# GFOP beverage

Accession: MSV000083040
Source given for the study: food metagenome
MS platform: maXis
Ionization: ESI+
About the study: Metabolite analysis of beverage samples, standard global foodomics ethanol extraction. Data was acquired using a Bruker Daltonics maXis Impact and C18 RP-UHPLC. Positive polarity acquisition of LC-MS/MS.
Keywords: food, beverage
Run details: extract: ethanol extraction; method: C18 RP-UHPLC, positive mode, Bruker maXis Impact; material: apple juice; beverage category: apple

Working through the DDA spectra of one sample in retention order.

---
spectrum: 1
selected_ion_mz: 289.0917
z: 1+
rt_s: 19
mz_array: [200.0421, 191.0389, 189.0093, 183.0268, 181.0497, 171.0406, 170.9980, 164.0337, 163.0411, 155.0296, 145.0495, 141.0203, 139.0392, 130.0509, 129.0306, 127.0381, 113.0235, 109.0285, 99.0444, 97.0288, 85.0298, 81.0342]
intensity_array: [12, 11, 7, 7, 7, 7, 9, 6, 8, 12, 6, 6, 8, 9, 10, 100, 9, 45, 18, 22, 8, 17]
ion: [null, null, null, null, "C9H9O4+ (loss of C3H8O4)", null, null, null, null, null, "C6H9O4+ (loss of C6H8O4)", null, "C7H7O3+ (loss of C5H10O5)", null, null, "C6H7O3+ (loss of C6H10O5)", "C5H5O3+ (loss of C7H12O5)", "C6H5O2+ (loss of C6H12O6)", "C5H7O2+ (loss of C7H10O6)", "C5H5O2+ (loss of C7H12O6)", null, "C5H5O+"]
ID: Composition C12H17O8+; not identified further. Estimated probability 0.99.

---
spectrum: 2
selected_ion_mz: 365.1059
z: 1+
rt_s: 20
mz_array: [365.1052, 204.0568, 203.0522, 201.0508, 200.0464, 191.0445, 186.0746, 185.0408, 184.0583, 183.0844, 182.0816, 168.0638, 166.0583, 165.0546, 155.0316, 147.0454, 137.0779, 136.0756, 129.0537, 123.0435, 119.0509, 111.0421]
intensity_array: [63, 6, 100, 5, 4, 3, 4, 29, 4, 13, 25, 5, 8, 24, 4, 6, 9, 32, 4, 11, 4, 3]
ion: ["C12H22NaO11+ precursor", null, "C6H12NaO6+ (loss of C6H10O5)", null, null, null, null, "C6H10NaO5+ (loss of C6H12O6)", null, null, null, null, null, "C9H9O3+", null, null, null, null, "C6H9O3+", "C7H7O2+", null, null]
ID: Composition C12H22NaO11+; not identified further. Estimated probability 0.96.

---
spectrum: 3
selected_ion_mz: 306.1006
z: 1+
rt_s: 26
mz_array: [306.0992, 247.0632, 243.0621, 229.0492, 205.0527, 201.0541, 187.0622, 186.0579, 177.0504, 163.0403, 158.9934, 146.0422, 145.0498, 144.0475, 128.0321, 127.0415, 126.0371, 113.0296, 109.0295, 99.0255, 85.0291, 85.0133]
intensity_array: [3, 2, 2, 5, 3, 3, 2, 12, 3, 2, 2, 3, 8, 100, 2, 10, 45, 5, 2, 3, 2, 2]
ion: ["C12H20NO6S+ precursor", null, null, null, null, null, null, "C8H12NO2S+ (loss of C4H8O4)", null, null, null, null, null, "C6H10NOS+ (loss of C6H10O5)", null, null, "C6H8NS+ (loss of C6H12O6)", null, null, null, null, null]
ID: C12H20NO6S+; most likely C12H19NO6S as [M+H]+. No structure assigned. Estimated probability 0.94.
Candidates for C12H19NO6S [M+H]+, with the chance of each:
  Cc1ncsc1CCOC1OC(CO)C(O)C(O)C1O (in silico) (20%)
  not listed (80%)

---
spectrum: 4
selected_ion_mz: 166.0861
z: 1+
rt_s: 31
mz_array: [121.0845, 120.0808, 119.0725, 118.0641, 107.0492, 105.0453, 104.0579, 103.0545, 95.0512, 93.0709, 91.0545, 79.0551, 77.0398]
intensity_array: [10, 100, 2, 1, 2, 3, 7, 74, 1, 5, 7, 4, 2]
ion: [null, "C8H10N+ phenylalanine immonium", null, "C8H8N+ (loss of CH4O2)", "C7H7O+ (loss of C2H5NO)", null, null, "C8H7+ (loss of CH5NO2)", null, "C7H9+ (*Cc1ccccc1)", "C7H7+ benzyl/tropylium", "C6H7+ (*c1ccccc1)", null]
ID: Phenylalanine, C9H11NO2, [M+H]+, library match (level 2). SMILES NC(Cc1ccccc1)C(=O)O. Class: Carboxylic acids and derivatives.

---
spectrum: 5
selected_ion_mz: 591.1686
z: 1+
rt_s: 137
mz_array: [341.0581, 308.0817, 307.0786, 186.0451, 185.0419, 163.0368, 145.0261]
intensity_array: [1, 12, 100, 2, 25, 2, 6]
ion: [null, null, "C13H16NaO7+", null, "C6H10NaO5+", null, "C7H6NaO2+"]
ID: Composition C26H32NaO14+; not identified further. Estimated probability 0.96.

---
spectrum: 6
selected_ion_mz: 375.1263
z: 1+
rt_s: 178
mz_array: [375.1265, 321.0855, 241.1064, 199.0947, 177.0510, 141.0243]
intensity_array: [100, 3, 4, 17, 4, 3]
ion: ["C14H24NaO10+ precursor", null, null, "C8H16NaO4+ (loss of C6H8O6)", "C8H10NaO3+ (loss of C6H14O7)", null]
ID: Composition C14H24NaO10+; not identified further. Estimated probability 0.90.

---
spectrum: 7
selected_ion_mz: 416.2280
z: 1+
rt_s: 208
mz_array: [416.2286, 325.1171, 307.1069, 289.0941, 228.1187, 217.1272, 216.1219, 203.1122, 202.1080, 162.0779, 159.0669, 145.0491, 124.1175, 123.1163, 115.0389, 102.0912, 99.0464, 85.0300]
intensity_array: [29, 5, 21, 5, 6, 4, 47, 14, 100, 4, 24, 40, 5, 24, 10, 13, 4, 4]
ion: ["C20H34NO8+ precursor", null, null, null, null, null, "C10H18NO4+", null, "C9H16NO4+", null, "C10H9NO+•", "C6H9O4+", null, "C9H15+", "C5H7O3+", "C5H12NO+", null, null]
ID: C20H34NO8+; most likely C20H33NO8 as [M+H]+. No structure assigned. Estimated probability 0.92.
Candidates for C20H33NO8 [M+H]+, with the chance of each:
  COC(=O)CCC(=O)OC1CC(C)(C)N(CCOC(=O)CCC(=O)O)C(C)(C)C1 (in silico) (21%)
  not listed (79%)

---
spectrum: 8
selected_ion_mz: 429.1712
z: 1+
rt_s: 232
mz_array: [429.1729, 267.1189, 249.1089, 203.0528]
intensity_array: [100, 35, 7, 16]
ion: ["C18H30NaO10+ precursor", "C12H20NaO5+ (loss of C6H10O5)", "C12H18NaO4+ (loss of C6H12O6)", "C6H12NaO6+"]
ID: C18H30NaO10+; most likely C18H30O10 as [M+Na]+. No structure assigned. Estimated probability 0.98.
Candidates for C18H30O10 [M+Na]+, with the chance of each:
  CC(CC=CCC(C)C(CC(=O)O)OC1OC(CO)C(O)C(O)C1O)C(=O)O (10%)
  not listed (90%)

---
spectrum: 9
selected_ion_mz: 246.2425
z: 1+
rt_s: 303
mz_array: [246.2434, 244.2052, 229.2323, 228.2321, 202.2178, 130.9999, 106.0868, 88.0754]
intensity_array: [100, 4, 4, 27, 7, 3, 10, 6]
ion: ["C14H32NO2+ precursor", null, null, "C14H30NO+ (loss of H2O)", "C12H28NO+ (loss of C2H4O)", null, null, null]
ID: Composition C14H32NO2+; not identified further. Estimated probability 1.00.

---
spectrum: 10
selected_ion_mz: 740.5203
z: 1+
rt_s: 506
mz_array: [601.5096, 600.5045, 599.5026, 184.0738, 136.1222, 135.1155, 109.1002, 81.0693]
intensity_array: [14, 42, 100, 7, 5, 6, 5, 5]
ion: [null, null, "C39H67O4+ (loss of C2H8NO4P)", "C5H15NO4P+", null, null, "C8H13+", "C6H9+"]
ID: Composition C41H75NO8P+; not identified further. Likely class: Glycerophospholipids. Estimated probability 1.00.

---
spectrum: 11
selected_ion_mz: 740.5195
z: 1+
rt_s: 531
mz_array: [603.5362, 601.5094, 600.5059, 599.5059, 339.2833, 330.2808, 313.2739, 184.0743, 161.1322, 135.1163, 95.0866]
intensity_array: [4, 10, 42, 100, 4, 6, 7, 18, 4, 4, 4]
ion: ["C39H71O4+ (loss of C2H4NO4P)", null, null, "C39H67O4+ (loss of C2H8NO4P)", null, "C22H36NO+", "C19H37O3+", "C5H15NO4P+", "C12H17+", null, "C7H11+"]
ID: Composition C41H75NO8P+; not identified further. Likely class: Glycerophospholipids. Estimated probability 1.00.

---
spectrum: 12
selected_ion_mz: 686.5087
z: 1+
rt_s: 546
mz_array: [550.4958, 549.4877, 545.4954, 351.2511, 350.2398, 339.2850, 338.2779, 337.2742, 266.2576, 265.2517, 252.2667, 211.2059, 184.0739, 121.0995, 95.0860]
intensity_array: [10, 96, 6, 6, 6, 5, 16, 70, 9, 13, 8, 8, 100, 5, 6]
ion: ["C31H69NO4P+ (loss of C7H4O3)", "C35H65O4+ (loss of C3H8NO3P)", "C36H65O3+ (loss of C2H8NO4P)", "C21H35O4+", null, null, null, "C21H37O3+", null, "C18H33O+", null, "C14H27O+", "C5H15NO4P+", null, "C7H11+"]
ID: Composition C38H73NO7P+; not identified further. Likely class: Glycerophospholipids. Estimated probability 0.97.
